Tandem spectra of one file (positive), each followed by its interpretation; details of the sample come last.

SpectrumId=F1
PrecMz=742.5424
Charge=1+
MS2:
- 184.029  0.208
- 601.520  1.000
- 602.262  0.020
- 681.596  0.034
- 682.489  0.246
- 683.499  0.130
PE 36:3, C41H76NO8P, [M+H]+; phosphatidylethanolamine by its class-specific fragments. Observed at 20.1 min.
Assigned peaks: 184.029: C8H9O3P+•

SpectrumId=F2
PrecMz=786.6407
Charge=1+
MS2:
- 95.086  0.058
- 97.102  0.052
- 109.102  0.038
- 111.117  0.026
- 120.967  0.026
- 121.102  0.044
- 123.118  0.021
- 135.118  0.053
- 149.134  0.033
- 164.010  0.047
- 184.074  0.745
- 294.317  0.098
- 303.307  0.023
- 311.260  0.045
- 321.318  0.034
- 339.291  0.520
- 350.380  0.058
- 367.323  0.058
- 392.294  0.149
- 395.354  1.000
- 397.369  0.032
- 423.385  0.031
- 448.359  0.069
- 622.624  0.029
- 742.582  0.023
Composition C45H89NO7P+; not identified further. (p = 1.00). Observed at 25.1 min.
Assigned peaks: 95.086: C7H11+; 97.102: C7H13+; 121.102: C9H13+; 135.118: C10H15+; 184.074: C5H15NO4P+; 294.317: C20H40N+; 311.260: C19H35O3+; 339.291: C21H39O3+; 350.380: C24H48N+; 367.323: C23H43O3+; 392.294: C20H43NO4P+; 395.354: C25H47O3+

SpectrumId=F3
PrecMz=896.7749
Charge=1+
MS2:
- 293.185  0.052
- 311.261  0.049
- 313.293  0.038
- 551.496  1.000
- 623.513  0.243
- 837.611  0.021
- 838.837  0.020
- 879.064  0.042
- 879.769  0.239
Composition C57H102NO6+; not identified further. (p = 1.00). Observed at 27.6 min.
Assigned peaks: 311.261: C19H35O3+

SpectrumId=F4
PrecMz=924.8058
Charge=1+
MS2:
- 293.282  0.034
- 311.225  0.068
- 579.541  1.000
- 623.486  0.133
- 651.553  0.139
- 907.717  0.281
Composition C59H106NO6+; not identified further. (p = 0.92). Observed at 28.0 min.
Assigned peaks: 579.541: C40H69NO+•

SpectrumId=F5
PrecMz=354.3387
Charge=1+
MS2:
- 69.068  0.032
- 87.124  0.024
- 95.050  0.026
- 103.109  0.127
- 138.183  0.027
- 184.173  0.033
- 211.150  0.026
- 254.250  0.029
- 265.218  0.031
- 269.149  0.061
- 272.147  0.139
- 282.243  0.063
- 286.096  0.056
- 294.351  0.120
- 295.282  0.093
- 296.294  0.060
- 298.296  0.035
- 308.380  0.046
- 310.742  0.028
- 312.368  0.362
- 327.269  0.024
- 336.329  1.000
Composition C22H44NO2+; not identified further. (p = 0.92). Observed at 31.2 min.
Assigned peaks: 336.329: C22H42NO+

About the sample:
Organism or sample type: Homo sapiens
Acquired on: LTQ Orbitrap Velos
Study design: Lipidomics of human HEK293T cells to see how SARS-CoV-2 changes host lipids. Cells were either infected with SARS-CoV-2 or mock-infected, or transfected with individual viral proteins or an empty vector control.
Treatment: viral protein E plasmid
Time: 48 h
Material: cells
Strain: HEK293T
Data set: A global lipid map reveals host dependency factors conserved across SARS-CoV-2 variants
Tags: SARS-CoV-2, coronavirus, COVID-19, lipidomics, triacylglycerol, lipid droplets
